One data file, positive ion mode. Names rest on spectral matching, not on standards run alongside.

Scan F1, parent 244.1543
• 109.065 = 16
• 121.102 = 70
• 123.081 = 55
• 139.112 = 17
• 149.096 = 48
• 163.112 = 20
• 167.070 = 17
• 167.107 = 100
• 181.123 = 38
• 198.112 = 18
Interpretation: Composition C12H22NO4+; not identified further. It comes off at 11.5 min.
Assigned peaks: 109.065 = C7H9O+; 121.102 = C9H13+; 123.081 = C8H11O+; 139.112 = C9H15O+; 149.096 = C10H13O+; 163.112 = C11H15O+; 167.070 = C9H11O3+; 167.107 = C10H15O2+; 181.123 = C11H17O2+; 198.112 = C10H16NO3+

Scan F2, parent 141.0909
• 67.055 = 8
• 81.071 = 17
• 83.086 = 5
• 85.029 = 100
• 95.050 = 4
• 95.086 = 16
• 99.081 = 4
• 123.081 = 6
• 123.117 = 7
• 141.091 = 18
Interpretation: Composition C8H13O2+; not identified further. It comes off at 11.7 min.
Assigned peaks: 67.055 = C5H7+; 81.071 = C6H9+; 83.086 = C6H11+; 85.029 = C4H5O2+; 95.086 = C7H11+; 99.081 = C6H11O+; 123.081 = C8H11O+; 141.091 = C8H13O2+ precursor

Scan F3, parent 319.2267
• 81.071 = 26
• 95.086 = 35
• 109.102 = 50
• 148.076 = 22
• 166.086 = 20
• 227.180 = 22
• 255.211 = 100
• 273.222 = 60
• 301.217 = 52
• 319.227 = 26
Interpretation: Composition C20H31O3+; not identified further. It comes off at 11.6 min.
Assigned peaks: 81.071 = C6H9+; 95.086 = C7H11+; 109.102 = C8H13+; 227.180 = C17H23+; 255.211 = C19H27+; 273.222 = C19H29O+; 301.217 = C20H29O2+; 319.227 = C20H31O3+ precursor

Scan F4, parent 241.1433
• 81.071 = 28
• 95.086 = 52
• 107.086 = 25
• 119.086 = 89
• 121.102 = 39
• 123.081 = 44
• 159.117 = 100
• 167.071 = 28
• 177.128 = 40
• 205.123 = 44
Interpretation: Composition C13H21O4+; not identified further. May be an in-source fragment. It comes off at 11.7 min.
Assigned peaks: 81.071 = C6H9+; 95.086 = C7H11+; 107.086 = C8H11+; 119.086 = C9H11+; 121.102 = C9H13+; 123.081 = C8H11O+; 159.117 = C12H15+; 167.071 = C9H11O3+; 177.128 = C12H17O+; 205.123 = C13H17O2+

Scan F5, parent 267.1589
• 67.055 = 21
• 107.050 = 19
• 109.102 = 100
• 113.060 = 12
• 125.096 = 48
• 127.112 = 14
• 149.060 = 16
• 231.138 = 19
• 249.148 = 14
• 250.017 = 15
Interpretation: Composition C15H23O4+; not identified further. It comes off at 11.7 min.
Assigned peaks: 67.055 = C5H7+; 107.050 = C7H7O+; 109.102 = C8H13+; 113.060 = C6H9O2+; 125.096 = C8H13O+; 127.112 = C8H15O+; 149.060 = C9H9O2+; 231.138 = C15H19O2+; 249.148 = C15H21O3+

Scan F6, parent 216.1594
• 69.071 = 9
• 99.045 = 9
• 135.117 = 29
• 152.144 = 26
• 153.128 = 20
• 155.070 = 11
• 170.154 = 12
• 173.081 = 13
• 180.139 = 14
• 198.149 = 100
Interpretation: C11H22NO3+; most likely C11H21NO3 as [M+H]+. No structure assigned. It comes off at 11.5 min.
Chance of each structure for C11H21NO3 [M+H]+: 11-amino-11-oxoundecanoic acid, NC(=O)CCCCCCCCCC(=O)O (in silico): 0.19; 11-amino-2-oxoundecanoic acid, NCCCCCCCCCC(=O)C(=O)O: 0.03; not listed: 0.78
Assigned peaks: 69.071 = C5H9+; 99.045 = C5H7O2+; 135.117 = C10H15+; 152.144 = C10H18N+; 153.128 = C10H17O+; 170.154 = C10H20NO+; 180.139 = C11H18NO+; 198.149 = C11H20NO2+

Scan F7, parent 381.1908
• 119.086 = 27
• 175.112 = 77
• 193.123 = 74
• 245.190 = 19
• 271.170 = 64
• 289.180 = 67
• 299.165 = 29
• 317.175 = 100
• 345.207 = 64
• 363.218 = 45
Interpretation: Composition C20H29O7+; not identified further. It comes off at 11.6 min.
Assigned peaks: 119.086 = C9H11+; 175.112 = C12H15O+; 193.123 = C12H17O2+; 245.190 = C17H25O+; 271.170 = C18H23O2+; 289.180 = C18H25O3+; 299.165 = C19H23O3+; 317.175 = C19H25O4+

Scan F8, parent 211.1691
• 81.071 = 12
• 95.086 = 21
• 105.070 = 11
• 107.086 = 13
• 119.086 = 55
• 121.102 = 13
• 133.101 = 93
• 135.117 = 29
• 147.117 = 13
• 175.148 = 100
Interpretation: C13H23O2+; most likely C13H22O2 as [M+H]+. No structure assigned. It comes off at 11.6 min.
Assigned peaks: 81.071 = C6H9+; 95.086 = C7H11+; 105.070 = C8H9+; 107.086 = C8H11+; 121.102 = C9H13+; 133.101 = C10H13+; 135.117 = C10H15+; 147.117 = C11H15+; 175.148 = C13H19+

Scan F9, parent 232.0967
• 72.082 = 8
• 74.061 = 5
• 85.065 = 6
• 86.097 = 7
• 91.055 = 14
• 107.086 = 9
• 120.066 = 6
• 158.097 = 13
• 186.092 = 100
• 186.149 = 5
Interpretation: Composition C13H14NO3+; not identified further. It comes off at 11.6 min.
Assigned peaks: 74.061 = C3H8NO+; 85.065 = C5H9O+; 91.055 = C7H7+; 107.086 = C8H11+; 158.097 = C11H12N+; 186.092 = C12H12NO+

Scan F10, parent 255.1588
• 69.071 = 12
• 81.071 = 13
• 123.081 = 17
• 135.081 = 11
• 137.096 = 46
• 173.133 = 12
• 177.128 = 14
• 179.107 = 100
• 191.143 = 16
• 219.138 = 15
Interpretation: C14H23O4+; most likely C14H22O4 as [M+H]+. No structure assigned. It comes off at 11.6 min.
Assigned peaks: 69.071 = C5H9+; 81.071 = C6H9+; 123.081 = C8H11O+; 135.081 = C9H11O+; 137.096 = C9H13O+; 173.133 = C13H17+; 177.128 = C12H17O+; 179.107 = C11H15O2+; 191.143 = C13H19O+; 219.138 = C14H19O2+

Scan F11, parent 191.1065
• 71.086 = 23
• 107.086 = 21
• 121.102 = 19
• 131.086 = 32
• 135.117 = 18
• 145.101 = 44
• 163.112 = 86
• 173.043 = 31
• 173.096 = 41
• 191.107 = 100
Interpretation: Composition C12H15O2+; not identified further. It comes off at 11.6 min.
Assigned peaks: 71.086 = C5H11+; 107.086 = C8H11+; 121.102 = C9H13+; 131.086 = C10H11+; 135.117 = C10H15+; 145.101 = C11H13+; 163.112 = C11H15O+; 173.096 = C12H13O+; 191.107 = C12H15O2+ precursor

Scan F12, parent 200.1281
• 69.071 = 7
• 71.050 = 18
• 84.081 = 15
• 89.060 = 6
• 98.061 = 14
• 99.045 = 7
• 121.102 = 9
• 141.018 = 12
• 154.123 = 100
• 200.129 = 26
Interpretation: Composition C10H18NO3+; not identified further. It comes off at 11.5 min.
Assigned peaks: 69.071 = C5H9+; 71.050 = C4H7O+; 84.081 = C5H10N+; 89.060 = C4H9O2+; 98.061 = C5H8NO+; 99.045 = C5H7O2+; 121.102 = C9H13+; 154.123 = C9H16NO+; 200.129 = C10H18NO3+ precursor

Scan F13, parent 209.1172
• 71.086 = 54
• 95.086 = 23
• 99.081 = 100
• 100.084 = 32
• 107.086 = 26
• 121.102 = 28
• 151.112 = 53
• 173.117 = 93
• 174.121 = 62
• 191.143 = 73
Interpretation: Composition C12H17O3+; not identified further. It comes off at 11.7 min.
Assigned peaks: 71.086 = C5H11+; 95.086 = C7H11+; 99.081 = C6H11O+; 107.086 = C8H11+; 121.102 = C9H13+; 151.112 = C10H15O+

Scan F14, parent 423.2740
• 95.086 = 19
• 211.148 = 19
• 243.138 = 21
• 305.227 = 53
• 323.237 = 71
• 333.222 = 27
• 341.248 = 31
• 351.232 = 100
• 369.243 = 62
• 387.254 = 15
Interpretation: C24H39O6+; most likely C24H38O6 as [M+H]+. No structure assigned. Likely class: Steroids and steroid derivatives. It comes off at 11.7 min.
Chance of each structure for C24H38O6 [M+H]+: CC(CCC(=O)O)C1CCC2C3C(=O)C(O)C4CC(O)CCC4(C)C3CC(O)C12C: 0.09; CC(CCC(=O)O)C1CCC2C3C(O)CC4CC(O)CCC4(C)C3C(=O)C(O)C12C: 0.08; not listed: 0.83
Assigned peaks: 95.086 = C7H11+; 211.148 = C16H19+; 305.227 = C23H29+; 323.237 = C23H31O+; 333.222 = C24H29O+; 341.248 = C23H33O2+; 351.232 = C24H31O2+; 369.243 = C24H33O3+; 387.254 = C24H35O4+

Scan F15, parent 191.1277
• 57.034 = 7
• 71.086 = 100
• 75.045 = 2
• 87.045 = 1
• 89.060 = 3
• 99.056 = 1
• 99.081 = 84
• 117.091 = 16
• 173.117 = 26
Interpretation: C9H19O4+; most likely C9H18O4 as [M+H]+. No structure assigned. It comes off at 11.7 min.
Chance of each structure for C9H18O4 [M+H]+: [(2R)-2,3-dihydroxypropyl] hexanoate, CCCCCC(=O)OCC(O)CO: 0.49; not listed: 0.51
Assigned peaks: 57.034 = C3H5O+; 71.086 = C5H11+; 99.081 = C6H11O+; 117.091 = C6H13O2+; 173.117 = C9H17O3+

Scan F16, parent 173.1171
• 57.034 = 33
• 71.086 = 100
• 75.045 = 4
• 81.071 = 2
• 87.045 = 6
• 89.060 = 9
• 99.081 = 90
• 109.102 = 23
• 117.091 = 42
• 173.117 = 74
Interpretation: Composition C9H17O3+; not identified further. May be an in-source fragment. It comes off at 11.7 min.
Assigned peaks: 57.034 = C3H5O+; 71.086 = C5H11+; 87.045 = C4H7O2+; 89.060 = C4H9O2+; 99.081 = C6H11O+; 109.102 = C8H13+; 117.091 = C6H13O2+; 173.117 = C9H17O3+ precursor

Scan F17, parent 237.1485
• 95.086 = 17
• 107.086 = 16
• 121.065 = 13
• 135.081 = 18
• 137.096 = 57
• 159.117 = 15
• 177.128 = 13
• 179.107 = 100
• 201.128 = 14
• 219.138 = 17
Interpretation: C14H21O3+; most likely C14H20O3 as [M+H]+. No structure assigned. It comes off at 11.6 min.
Chance of each structure for C14H20O3 [M+H]+: CC(=O)C=C(C)C12OOC(C=C1C)CC2(C)C: 0.39; CC(=O)C=C(C)C12OC1(C)C1OC1CC2(C)C: 0.07; CC(=O)C=CC12OC1(C)C1(CCC2(C)C)CO1: 0.05; not listed: 0.49
Assigned peaks: 95.086 = C7H11+; 107.086 = C8H11+; 121.065 = C8H9O+; 135.081 = C9H11O+; 137.096 = C9H13O+; 159.117 = C12H15+; 177.128 = C12H17O+; 179.107 = C11H15O2+; 201.128 = C14H17O+; 219.138 = C14H19O2+

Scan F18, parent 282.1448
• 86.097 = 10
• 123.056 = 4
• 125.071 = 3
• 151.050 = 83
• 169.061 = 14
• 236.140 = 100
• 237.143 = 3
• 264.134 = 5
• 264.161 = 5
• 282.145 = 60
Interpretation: C13H20N3O4+; most likely C13H19N3O4 as [M+H]+. No structure assigned. Likely class: Carboxylic acids and derivatives. It comes off at 11.6 min.
Chance of each structure for C13H19N3O4 [M+H]+: CCC(C)C(NC(=O)c1cc(N)cc(N)c1O)C(=O)O (in silico): 0.12; not listed: 0.88
Assigned peaks: 86.097 = C5H12N+; 151.050 = C7H7N2O2+; 169.061 = C7H9N2O3+; 236.140 = C12H18N3O2+; 282.145 = C13H20N3O4+ precursor

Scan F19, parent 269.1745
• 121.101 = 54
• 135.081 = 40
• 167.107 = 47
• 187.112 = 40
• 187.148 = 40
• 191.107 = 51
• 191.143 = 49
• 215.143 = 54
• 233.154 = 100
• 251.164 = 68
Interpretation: Composition C15H25O4+; not identified further. It comes off at 11.6 min.
Assigned peaks: 121.101 = C9H13+; 135.081 = C9H11O+; 167.107 = C10H15O2+; 187.112 = C13H15O+; 187.148 = C14H19+; 191.107 = C12H15O2+; 191.143 = C13H19O+; 215.143 = C15H19O+; 233.154 = C15H21O2+; 251.164 = C15H23O3+

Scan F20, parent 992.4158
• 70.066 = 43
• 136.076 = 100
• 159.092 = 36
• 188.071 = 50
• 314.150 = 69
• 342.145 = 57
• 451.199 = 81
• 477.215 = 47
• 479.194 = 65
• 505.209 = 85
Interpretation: Formula C50H57N9O13, ion [M+H]+. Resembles Legumenin (CC(C)C1NC(=O)C2NC(=O)C(Cc3ccc(O)cc3)NC(=O)C3CCCN3C(=O)C3CC(Oc4ccc(cc4)CC(NC1=O)C(=O)NC(C(C)O)C(=O)NC(C(=O)O)Cc1cn2c2ccccc12)C(=O)N3) but not peak for peak; possibly an isomer. It comes off at 11.6 min.
Assigned peaks: 70.066 = C4H8N+; 136.076 = C8H10NO+; 159.092 = C10H11N2+; 188.071 = C11H10NO2+; 314.150 = C17H20N3O3+

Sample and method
Source: Mus musculus
MS platform: Q-Exactive
Study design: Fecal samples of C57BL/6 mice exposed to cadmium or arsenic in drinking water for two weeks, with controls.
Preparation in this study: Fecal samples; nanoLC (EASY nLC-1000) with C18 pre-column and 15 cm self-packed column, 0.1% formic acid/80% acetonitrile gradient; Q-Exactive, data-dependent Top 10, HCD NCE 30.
Material: feces
Time: 2 weeks exposure
Medium: drinking water
Strain: C57BL/6
Method: nanoLC Q-Exactive positive DDA
Dataset: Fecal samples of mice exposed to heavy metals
